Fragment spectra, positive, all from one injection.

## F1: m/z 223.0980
{103.0554 [78](C8H7+ (loss of C4H8O4)) 105.0703 [214](C8H9+ (loss of C4H6O4)) 107.0502 [194](C7H7O+ (loss of C5H8O3)) 107.0874 [101](C8H11+ (loss of C4H4O4)) 109.1014 [168](C8H13+ (loss of C4H2O4)) 115.0570 [83] 116.0648 [81] 121.0301 [151](C7H5O2+ (loss of C5H10O2)) 121.0636 [283](C8H9O+ (loss of C4H6O3)) 122.0382 [186] 131.0847 [140](C10H11+ (loss of C2H4O4)) 135.0435 [999](C8H7O2+ (loss of C4H8O2)) 135.0816 [173](C9H11O+ (loss of C3H4O3)) 136.0476 [88] 149.0226 [124](C8H5O3+ (loss of C4H10O)) 149.0543 [114] 149.0626 [351] 159.0871 [82] 162.0690 [75] 163.0323 [184] 163.0455 [123] 205.0842 [135](C12H13O3+ (loss of H2O))}
Assignment: Ion formula C12H15O4+; adduct and structure open. Estimated probability 0.96. Retention 3.6 min.

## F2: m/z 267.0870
{203.0670 [135] 231.0621 [255] 232.0666 [36] 249.0728 [999](C13H13O5+ (loss of H2O)) 250.0764 [150] 251.0771 [28]}
Assignment: Likely formula C13H14O6 ([M+H]+, ion C13H15O6+). Estimated probability 0.96. Retention 4.2 min.

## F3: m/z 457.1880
{195.1008 [43](C11H15O3+) 205.0816 [142] 205.0951 [46] 207.0898 [257] 207.1021 [967](C12H15O3+) 208.0952 [81] 208.1066 [53] 208.1141 [35] 219.0994 [999](C13H15O3+) 220.0925 [54] 220.1069 [91] 221.0731 [40] 223.0918 [53] 233.0719 [41] 233.0852 [69] 235.0960 [539](C13H15O4+) 236.1048 [58] 251.0741 [55](C9H15O8+) 251.0918 [203](C13H15O5+) 439.1593 [102] 439.1787 [46](C25H27O7+ (loss of H2O)) 439.1917 [55]}
Assignment: Ion formula C25H29O8+; adduct and structure open. Estimated probability 1.00. Retention 7.3 min.

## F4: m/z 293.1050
{165.0940 [83] 177.0557 [191](C10H9O3+ (loss of C5H8O3)) 188.0835 [112] 189.0905 [326](C12H13O2+ (loss of C3H4O4)) 201.0937 [49] 203.0713 [229](C12H11O3+ (loss of C3H6O3)) 203.1075 [319](C13H15O2+ (loss of C2H2O4)) 204.0765 [54] 205.0873 [388](C12H13O3+ (loss of C3H4O3)) 207.1020 [826](C12H15O3+ (loss of C3H2O3)) 208.1097 [87] 219.1028 [49](C13H15O3+ (loss of C2H2O3)) 229.0842 [233](C14H13O3+ (loss of CH2O2 + H2O)) 231.0706 [53] 233.0750 [62] 247.0981 [948](C14H15O4+ (loss of CH2O2)) 248.1017 [161] 257.0824 [999](C15H13O4+ (loss of 2 H2O)) 258.0872 [179] 275.0931 [699](C15H15O5+ (loss of H2O)) 276.0965 [126] 278.1054 [130]}
Assignment: Likely formula C15H16O6 ([M+H]+, ion C15H17O6+). Estimated probability 0.95. Retention 4.1 min.

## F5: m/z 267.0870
{203.0685 [117](C12H11O3+ (loss of CH2O2 + H2O)) 231.0640 [236](C13H11O4+ (loss of 2 H2O)) 232.0688 [34] 249.0746 [999](C13H13O5+ (loss of H2O)) 250.0775 [145]}
Assignment: Likely formula C13H14O6 ([M+H]+, ion C13H15O6+). Estimated probability 0.96. Retention 4.2 min.

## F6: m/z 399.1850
{307.0965 [52] 309.0764 [43] 313.1074 [75](C18H17O5+ (loss of C5H10O)) 321.1123 [73](C20H17O4+ (loss of C3H10O2)) 322.1193 [134] 323.1271 [49](C20H19O4+ (loss of C3H8O2)) 324.1013 [59] 325.1074 [130](C19H17O5+ (loss of C4H10O)) 326.1137 [56] 333.1117 [44](C21H17O4+ (loss of C2H10O2)) 336.1367 [56] 337.1422 [53](C21H21O4+ (loss of C2H6O2)) 339.1231 [999](C20H19O5+ (loss of C3H8O)) 340.1271 [250] 348.1362 [144] 349.1399 [39] 351.1250 [59](C21H19O5+ (loss of C2H8O)) 353.1385 [59](C21H21O5+ (loss of C2H6O)) 354.1461 [71] 355.1547 [54](C21H23O5+ (loss of C2H4O)) 381.1712 [53](C23H25O5+ (loss of H2O)) 399.1817 [46](precursor)}
Assignment: Likely formula C23H26O6 ([M+H]+, ion C23H27O6+). Estimated probability 0.92. Retention 4.8 min.
Ranked candidates for C23H26O6 [M+H]+: pennicitrinone C, Cc1c(C(C)C(C)O)c(O)c2oc3cc(=O)c(C)c4c-3c(c2c1O)OC(C)C4C (14%) | Seco-penicitrinol A, Cc1c(O)cc2oc3c4c(c(C)c(O)c3c(=O)c2c1C(C)C(C)O)C(C)C(C)O4 (7%) | other (79%)

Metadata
Study organism: Fungi
Mass spectrometer: Xevo G2-S QTof
Study design: Metabolite profiling of extracts from different fungal isolates collected from various sources in the Brazilian Amazon. Each isolate is a separate strain and no treatment comparison is built into the design.
Preparation in this study: Fungal cultures grown on solid medium, extracted with 100% ethyl acetate, cleaned by C18 solid phase extraction; reverse phase C18 LC-MS on Xevo G2-S QTof, positive electrospray.
Run details: method: Xevo G2-S QTof, reverse phase C18, ESI positive; medium: solid medium; extract: ethyl acetate (100%), C18 solid phase extraction; material: fungal culture extract
Title: Fungi from Brazilian Amazon
